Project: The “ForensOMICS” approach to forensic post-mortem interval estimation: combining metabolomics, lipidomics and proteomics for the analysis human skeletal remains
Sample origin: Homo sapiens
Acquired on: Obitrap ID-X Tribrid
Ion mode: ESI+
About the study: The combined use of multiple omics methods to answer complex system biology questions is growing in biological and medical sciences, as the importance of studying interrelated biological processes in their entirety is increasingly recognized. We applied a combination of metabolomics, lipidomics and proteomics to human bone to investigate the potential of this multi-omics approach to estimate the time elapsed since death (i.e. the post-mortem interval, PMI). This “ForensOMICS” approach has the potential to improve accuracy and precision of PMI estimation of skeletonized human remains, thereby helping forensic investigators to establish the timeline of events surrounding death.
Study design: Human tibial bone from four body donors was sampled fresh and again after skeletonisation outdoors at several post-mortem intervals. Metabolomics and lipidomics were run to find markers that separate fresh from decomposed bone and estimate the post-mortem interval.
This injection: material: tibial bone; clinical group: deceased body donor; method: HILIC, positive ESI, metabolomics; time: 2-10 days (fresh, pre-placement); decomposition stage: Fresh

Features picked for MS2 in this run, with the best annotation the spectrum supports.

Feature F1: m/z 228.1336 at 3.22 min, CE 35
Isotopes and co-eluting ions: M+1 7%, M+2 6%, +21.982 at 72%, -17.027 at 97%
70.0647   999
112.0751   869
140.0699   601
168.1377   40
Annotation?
C10H18N3O3+; most likely C10H17N3O3 as [M+H]+. No structure assigned. Likely class: Carboxylic acids and derivatives. Confidence 0.98.
Possible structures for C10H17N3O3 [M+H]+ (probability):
CC(=O)N1CCCC1C(=O)NC(C)C(N)=O (in silico), p=0.16
none of these, p=0.84
Annotated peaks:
140.0699 = C7H10NO2+
112.0751 = C6H10NO+
70.0647 = C4H8N+

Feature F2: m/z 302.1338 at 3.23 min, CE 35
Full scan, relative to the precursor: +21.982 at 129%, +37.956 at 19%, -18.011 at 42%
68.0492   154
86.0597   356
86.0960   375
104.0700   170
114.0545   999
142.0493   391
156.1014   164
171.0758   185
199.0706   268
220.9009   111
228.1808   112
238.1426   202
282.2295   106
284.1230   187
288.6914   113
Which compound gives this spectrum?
C12H20N3O6+; most likely C12H19N3O6 as [M+H]+. No structure assigned. Confidence 0.76.
Annotated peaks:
284.1230 = C12H18N3O5+
199.0706 = C8H11N2O4+
171.0758 = C7H11N2O3+
156.1014 = C8H14NO2+
142.0493 = C6H8NO3+
114.0545 = C5H8NO2+
104.0700 = C4H10NO2+
86.0960 = C5H12N+
86.0597 = C4H8NO+
68.0492 = C4H6N+

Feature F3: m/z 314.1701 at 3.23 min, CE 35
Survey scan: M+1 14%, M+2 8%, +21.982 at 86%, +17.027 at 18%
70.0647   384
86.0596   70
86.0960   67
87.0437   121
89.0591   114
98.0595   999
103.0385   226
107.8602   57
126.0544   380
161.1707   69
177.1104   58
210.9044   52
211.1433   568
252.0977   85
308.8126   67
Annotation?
C14H24N3O5+; most likely C14H23N3O5 as [M+H]+. No structure assigned. Confidence 0.96.
Possible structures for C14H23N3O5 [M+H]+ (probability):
CC(C)CC(NC(=O)C1CCCN1C=O)C(=O)NCC(=O)O (in silico), p=0.08
CCC(C)C(NC(=O)C1CCCN1C=O)C(=O)NCC(=O)O (in silico), p=0.08
none of these, p=0.84
Annotated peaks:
211.1433 = C11H19N2O2+
177.1104 = C8H17O4+
126.0544 = C6H8NO2+
103.0385 = C4H7O3+
98.0595 = C5H8NO+
89.0591 = C4H9O2+
87.0437 = C4H7O2+
86.0960 = C5H12N+
86.0596 = C4H8NO+
70.0647 = C4H8N+

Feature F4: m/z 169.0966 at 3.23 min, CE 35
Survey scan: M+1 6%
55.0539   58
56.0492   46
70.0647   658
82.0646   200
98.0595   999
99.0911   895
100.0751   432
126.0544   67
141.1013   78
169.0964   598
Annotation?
The ion is C8H13N2O2+. Confidence 1.00.
Annotated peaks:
169.0964 = C8H13N2O2+ (precursor)
141.1013 = C7H13N2O+
126.0544 = C6H8NO2+
100.0751 = C5H10NO+
99.0911 = C5H11N2+
98.0595 = C5H8NO+
82.0646 = C5H8N+
70.0647 = C4H8N+
56.0492 = C3H6N+
55.0539 = C4H7+

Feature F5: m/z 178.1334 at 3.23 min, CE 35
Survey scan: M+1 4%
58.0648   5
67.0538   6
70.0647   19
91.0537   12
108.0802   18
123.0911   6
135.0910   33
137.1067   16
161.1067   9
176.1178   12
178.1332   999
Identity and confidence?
The ion is C10H16N3+. Confidence 1.00.
Annotated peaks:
178.1332 = C10H16N3+ (precursor)
161.1067 = C10H13N2+
137.1067 = C8H13N2+
135.0910 = C8H11N2+
123.0911 = C7H11N2+
108.0802 = C7H10N+
91.0537 = C7H7+
70.0647 = C4H8N+
67.0538 = C5H7+
58.0648 = C3H8N+

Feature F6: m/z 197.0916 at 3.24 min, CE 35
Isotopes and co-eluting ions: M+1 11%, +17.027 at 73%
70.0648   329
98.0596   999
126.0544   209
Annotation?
The ion is C9H13N2O3+. Confidence 0.99.
Possible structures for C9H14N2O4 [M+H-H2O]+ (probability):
2-[[2-(2-oxopyrrolidin-1-yl)acetyl]amino]propanoic acid, CC(NC(=O)CN1CCCC1=O)C(=O)O, p=0.23
none of these, p=0.77
Annotated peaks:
126.0544 = C6H8NO2+
98.0596 = C5H8NO+
70.0648 = C4H8N+

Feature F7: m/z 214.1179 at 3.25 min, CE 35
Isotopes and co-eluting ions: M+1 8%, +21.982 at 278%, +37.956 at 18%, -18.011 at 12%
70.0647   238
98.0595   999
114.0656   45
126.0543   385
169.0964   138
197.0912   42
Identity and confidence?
C9H16N3O3+; most likely C9H15N3O3 as [M+H]+. No structure assigned. Likely class: Carboxylic acids and derivatives. Confidence 0.91.
Possible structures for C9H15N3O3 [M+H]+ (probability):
CC(NC(=O)C1CCCN1C=O)C(N)=O (in silico), p=0.13
2-[[2-(2-oxopyrrolidin-1-yl)acetyl]amino]propanamide, CC(NC(=O)CN1CCCC1=O)C(N)=O, p=0.08
none of these, p=0.79
Annotated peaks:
197.0912 = C9H13N2O3+
169.0964 = C8H13N2O2+
126.0543 = C6H8NO2+
114.0656 = C4H8N3O+
98.0595 = C5H8NO+
70.0647 = C4H8N+

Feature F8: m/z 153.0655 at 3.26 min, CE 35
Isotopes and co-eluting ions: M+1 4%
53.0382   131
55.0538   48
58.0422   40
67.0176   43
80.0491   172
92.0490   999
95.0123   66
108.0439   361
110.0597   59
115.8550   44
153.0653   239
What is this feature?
C7H8N2O2, [M+H]+: Cn1ccc(=O)c(C(=N)O)c1 or an isomer (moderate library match).
Annotated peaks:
153.0653 = C7H9N2O2+ (precursor)
108.0439 = C6H6NO+
95.0123 = C5H3O2+
92.0490 = C6H6N+
80.0491 = C5H6N+
67.0176 = C4H3O+
53.0382 = C4H5+

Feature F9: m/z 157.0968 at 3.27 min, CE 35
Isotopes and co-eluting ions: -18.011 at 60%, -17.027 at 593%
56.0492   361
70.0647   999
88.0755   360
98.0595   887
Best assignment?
The ion is C7H13N2O2+. Confidence 1.00.
Annotated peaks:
98.0595 = C5H8NO+
88.0755 = C4H10NO+
70.0647 = C4H8N+
56.0492 = C3H6N+

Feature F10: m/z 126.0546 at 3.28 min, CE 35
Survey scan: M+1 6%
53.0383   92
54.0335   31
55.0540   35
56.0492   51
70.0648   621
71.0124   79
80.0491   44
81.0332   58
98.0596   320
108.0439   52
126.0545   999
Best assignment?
The ion is C6H8NO2+. Confidence 1.00.
Annotated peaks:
126.0545 = C6H8NO2+ (precursor)
108.0439 = C6H6NO+
98.0596 = C5H8NO+
81.0332 = C5H5O+
80.0491 = C5H6N+
71.0124 = C3H3O2+
70.0648 = C4H8N+
56.0492 = C3H6N+
55.0540 = C4H7+
54.0335 = C3H4N+
53.0383 = C4H5+

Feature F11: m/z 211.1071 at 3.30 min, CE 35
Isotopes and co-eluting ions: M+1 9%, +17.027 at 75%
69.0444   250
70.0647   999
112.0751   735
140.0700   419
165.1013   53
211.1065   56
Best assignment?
The ion is C10H15N2O3+. Confidence 0.99.
Possible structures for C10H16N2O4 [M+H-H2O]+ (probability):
CC(=O)N1CCCC1C(=O)NC(C)C(=O)O (in silico), p=0.15
none of these, p=0.85
Annotated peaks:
211.1065 = C10H15N2O3+ (precursor)
165.1013 = C9H13N2O+
140.0700 = C7H10NO2+
112.0751 = C6H10NO+
70.0647 = C4H8N+
69.0444 = C3H5N2+

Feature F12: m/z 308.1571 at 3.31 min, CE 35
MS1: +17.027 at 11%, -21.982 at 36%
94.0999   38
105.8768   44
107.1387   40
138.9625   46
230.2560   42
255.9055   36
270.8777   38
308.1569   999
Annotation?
Unassigned.

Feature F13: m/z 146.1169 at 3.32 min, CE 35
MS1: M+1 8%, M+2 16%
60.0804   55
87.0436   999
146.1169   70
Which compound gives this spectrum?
The ion is C7H16NO2+. Confidence 1.00.
Annotated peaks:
146.1169 = C7H16NO2+ (precursor)
87.0436 = C4H7O2+
60.0804 = C3H10N+

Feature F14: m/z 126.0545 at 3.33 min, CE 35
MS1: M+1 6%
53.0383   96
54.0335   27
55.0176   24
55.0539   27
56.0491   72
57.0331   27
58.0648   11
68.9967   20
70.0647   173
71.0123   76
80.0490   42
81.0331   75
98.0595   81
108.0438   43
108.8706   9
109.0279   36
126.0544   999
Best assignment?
The ion is C6H8NO2+. Confidence 1.00.
Annotated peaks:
126.0544 = C6H8NO2+ (precursor)
109.0279 = C6H5O2+
108.0438 = C6H6NO+
98.0595 = C5H8NO+
81.0331 = C5H5O+
80.0490 = C5H6N+
71.0123 = C3H3O2+
70.0647 = C4H8N+
68.9967 = C3HO2+
57.0331 = C3H5O+
56.0491 = C3H6N+
55.0539 = C4H7+
55.0176 = C3H3O+
54.0335 = C3H4N+
53.0383 = C4H5+

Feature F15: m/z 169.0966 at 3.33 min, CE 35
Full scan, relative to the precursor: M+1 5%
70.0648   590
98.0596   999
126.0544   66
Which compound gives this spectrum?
The ion is C8H13N2O2+. Confidence 1.00.
Annotated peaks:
126.0544 = C6H8NO2+
98.0596 = C5H8NO+
70.0648 = C4H8N+

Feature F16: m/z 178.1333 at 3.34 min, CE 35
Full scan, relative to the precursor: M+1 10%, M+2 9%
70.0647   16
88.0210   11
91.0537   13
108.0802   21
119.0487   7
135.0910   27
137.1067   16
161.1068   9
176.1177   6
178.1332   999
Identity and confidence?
The ion is C10H16N3+. Confidence 1.00.
Annotated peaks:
178.1332 = C10H16N3+ (precursor)
161.1068 = C10H13N2+
137.1067 = C8H13N2+
135.0910 = C8H11N2+
108.0802 = C7H10N+
91.0537 = C7H7+
70.0647 = C4H8N+

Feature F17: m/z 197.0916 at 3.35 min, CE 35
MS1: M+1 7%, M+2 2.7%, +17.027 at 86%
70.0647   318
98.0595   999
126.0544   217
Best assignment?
The ion is C9H13N2O3+. Confidence 0.99.
Possible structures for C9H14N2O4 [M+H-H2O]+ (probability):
2-[[2-(2-oxopyrrolidin-1-yl)acetyl]amino]propanoic acid, CC(NC(=O)CN1CCCC1=O)C(=O)O, p=0.23
none of these, p=0.77
Annotated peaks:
126.0544 = C6H8NO2+
98.0595 = C5H8NO+
70.0647 = C4H8N+

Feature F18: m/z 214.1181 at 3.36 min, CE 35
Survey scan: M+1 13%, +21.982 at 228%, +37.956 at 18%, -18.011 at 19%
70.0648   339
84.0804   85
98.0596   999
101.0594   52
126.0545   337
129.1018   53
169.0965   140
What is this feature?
C9H16N3O3+; most likely C9H15N3O3 as [M+H]+. No structure assigned. Likely class: Carboxylic acids and derivatives. Confidence 0.91.
Possible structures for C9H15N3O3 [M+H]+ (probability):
CC(NC(=O)C1CCCN1C=O)C(N)=O (in silico), p=0.13
2-[[2-(2-oxopyrrolidin-1-yl)acetyl]amino]propanamide, CC(NC(=O)CN1CCCC1=O)C(N)=O, p=0.08
none of these, p=0.79
Annotated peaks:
169.0965 = C8H13N2O2+
129.1018 = C6H13N2O+
126.0545 = C6H8NO2+
101.0594 = C5H9O2+
98.0596 = C5H8NO+
84.0804 = C5H10N+
70.0648 = C4H8N+

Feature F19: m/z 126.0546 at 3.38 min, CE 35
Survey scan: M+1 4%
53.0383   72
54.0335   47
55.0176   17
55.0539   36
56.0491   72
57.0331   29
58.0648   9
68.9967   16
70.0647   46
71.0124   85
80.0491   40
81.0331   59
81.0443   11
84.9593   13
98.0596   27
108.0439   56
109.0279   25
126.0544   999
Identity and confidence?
The ion is C6H8NO2+. Confidence 1.00.
Annotated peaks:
126.0544 = C6H8NO2+ (precursor)
109.0279 = C6H5O2+
108.0439 = C6H6NO+
98.0596 = C5H8NO+
81.0331 = C5H5O+
80.0491 = C5H6N+
71.0124 = C3H3O2+
70.0647 = C4H8N+
68.9967 = C3HO2+
57.0331 = C3H5O+
56.0491 = C3H6N+
55.0539 = C4H7+
55.0176 = C3H3O+
54.0335 = C3H4N+
53.0383 = C4H5+

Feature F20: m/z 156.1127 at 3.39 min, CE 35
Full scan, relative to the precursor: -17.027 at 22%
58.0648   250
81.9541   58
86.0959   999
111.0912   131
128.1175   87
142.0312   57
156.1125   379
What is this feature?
C7H14N3O+; most likely C7H13N3O as [M+H]+. No structure assigned. Confidence 0.94.
Possible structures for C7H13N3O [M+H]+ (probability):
2-amino-4-butan-2-yl-1,4-dihydroimidazol-5-one, CCC(C)C1N=C(N)NC1=O, p=0.12
none of these, p=0.88
Annotated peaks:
156.1125 = C7H14N3O+ (precursor)
128.1175 = C6H14N3+
111.0912 = C6H11N2+
86.0959 = C5H12N+
58.0648 = C3H8N+

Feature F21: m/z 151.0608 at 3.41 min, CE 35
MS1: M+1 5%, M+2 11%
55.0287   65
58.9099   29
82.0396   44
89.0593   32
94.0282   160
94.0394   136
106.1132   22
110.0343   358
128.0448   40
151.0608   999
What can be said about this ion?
The ion is C6H7N4O+. Confidence 1.00.
Annotated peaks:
151.0608 = C6H7N4O+ (precursor)
110.0343 = C4H4N3O+
94.0394 = C4H4N3+
94.0282 = C5H4NO+
82.0396 = C3H4N3+
55.0287 = C2H3N2+

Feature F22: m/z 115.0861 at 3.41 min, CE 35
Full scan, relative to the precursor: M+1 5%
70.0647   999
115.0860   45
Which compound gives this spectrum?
The ion is C5H11N2O+. Possibly formed in the source. Confidence 1.00.
Annotated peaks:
115.0860 = C5H11N2O+ (precursor)
70.0647 = C4H8N+

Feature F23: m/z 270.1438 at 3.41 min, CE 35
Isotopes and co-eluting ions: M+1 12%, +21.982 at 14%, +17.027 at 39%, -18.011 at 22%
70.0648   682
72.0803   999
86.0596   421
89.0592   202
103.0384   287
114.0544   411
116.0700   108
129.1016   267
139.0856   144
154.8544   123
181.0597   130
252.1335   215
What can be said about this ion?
C12H20N3O4+; most likely C12H19N3O4 as [M+H]+. No structure assigned. Confidence 0.76.
Annotated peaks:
252.1335 = C12H18N3O3+
181.0597 = C8H9N2O3+
139.0856 = C7H11N2O+
129.1016 = C6H13N2O+
116.0700 = C5H10NO2+
114.0544 = C5H8NO2+
103.0384 = C4H7O3+
89.0592 = C4H9O2+
86.0596 = C4H8NO+
72.0803 = C4H10N+
70.0648 = C4H8N+

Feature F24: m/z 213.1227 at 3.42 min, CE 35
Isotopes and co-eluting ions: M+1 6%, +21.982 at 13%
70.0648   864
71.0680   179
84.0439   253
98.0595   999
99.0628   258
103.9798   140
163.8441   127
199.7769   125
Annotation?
C10H17N2O3+; most likely C10H16N2O3 as [M+H]+. No structure assigned. Confidence 0.95.
Possible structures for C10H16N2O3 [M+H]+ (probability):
2-(morpholine-4-carbonyl)pyrrolidine-1-carbaldehyde, O=CN1CCCC1C(=O)N1CCOCC1, p=0.23
Pro-Pro, O=C(O)C1CCCN1C(=O)C1CCCN1, p=0.05
none of these, p=0.72
Annotated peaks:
98.0595 = C5H8NO+
84.0439 = C4H6NO+
70.0648 = C4H8N+

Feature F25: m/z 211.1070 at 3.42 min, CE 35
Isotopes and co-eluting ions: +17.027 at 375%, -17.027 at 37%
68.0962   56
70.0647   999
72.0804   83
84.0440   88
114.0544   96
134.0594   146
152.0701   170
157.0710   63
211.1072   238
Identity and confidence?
The ion is C10H15N2O3+. Confidence 0.99.
Annotated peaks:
211.1072 = C10H15N2O3+ (precursor)
152.0701 = C8H10NO2+
134.0594 = C8H8NO+
114.0544 = C5H8NO2+
84.0440 = C4H6NO+
72.0804 = C4H10N+
70.0647 = C4H8N+

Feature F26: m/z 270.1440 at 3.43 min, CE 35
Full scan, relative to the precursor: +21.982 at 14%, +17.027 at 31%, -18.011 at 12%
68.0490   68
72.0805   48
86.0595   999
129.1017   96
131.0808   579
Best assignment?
C12H20N3O4+; most likely C12H19N3O4 as [M+H]+. No structure assigned. Confidence 0.71.
Annotated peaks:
131.0808 = C5H11N2O2+
129.1017 = C6H13N2O+
86.0595 = C4H8NO+
72.0805 = C4H10N+
68.0490 = C4H6N+

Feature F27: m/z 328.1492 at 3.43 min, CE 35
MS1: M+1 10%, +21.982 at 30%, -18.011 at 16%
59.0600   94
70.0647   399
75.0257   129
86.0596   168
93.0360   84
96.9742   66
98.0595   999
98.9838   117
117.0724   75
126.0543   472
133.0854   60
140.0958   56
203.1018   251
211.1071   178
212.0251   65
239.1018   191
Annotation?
C14H22N3O6+; most likely C14H21N3O6 as [M+H]+. No structure assigned. Confidence 0.97.
Possible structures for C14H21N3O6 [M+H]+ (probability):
CC(NC(=O)C1CC(O)CN1C(=O)C1CCCN1C=O)C(=O)O (in silico), p=0.22
none of these, p=0.78
Annotated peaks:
239.1018 = C11H15N2O4+
211.1071 = C10H15N2O3+
203.1018 = C8H15N2O4+
133.0854 = C6H13O3+
126.0543 = C6H8NO2+
98.0595 = C5H8NO+
86.0596 = C4H8NO+
70.0647 = C4H8N+
59.0600 = C2H7N2+

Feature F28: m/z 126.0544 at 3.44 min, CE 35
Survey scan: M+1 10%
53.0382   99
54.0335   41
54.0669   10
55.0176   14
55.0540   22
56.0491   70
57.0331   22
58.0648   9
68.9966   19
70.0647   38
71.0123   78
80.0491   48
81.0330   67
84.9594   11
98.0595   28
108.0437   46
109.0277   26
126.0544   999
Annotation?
The ion is C6H8NO2+. Confidence 1.00.
Annotated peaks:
126.0544 = C6H8NO2+ (precursor)
109.0277 = C6H5O2+
108.0437 = C6H6NO+
98.0595 = C5H8NO+
81.0330 = C5H5O+
80.0491 = C5H6N+
71.0123 = C3H3O2+
70.0647 = C4H8N+
68.9966 = C3HO2+
57.0331 = C3H5O+
56.0491 = C3H6N+
55.0540 = C4H7+
55.0176 = C3H3O+
54.0335 = C3H4N+
53.0382 = C4H5+

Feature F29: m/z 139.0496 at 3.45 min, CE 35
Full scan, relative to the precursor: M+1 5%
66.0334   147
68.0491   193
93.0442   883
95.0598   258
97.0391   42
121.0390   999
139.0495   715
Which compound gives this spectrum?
Neutral formula C6H6N2O2 ([M+H]+); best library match Urocanic acid, SMILES O=C(O)C=Cc1cnc[nH]1.
Annotated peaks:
139.0495 = C6H7N2O2+ (precursor)
121.0390 = C6H5N2O+
97.0391 = C4H5N2O+
95.0598 = C5H7N2+
93.0442 = C5H5N2+
68.0491 = C4H6N+
66.0334 = C4H4N+
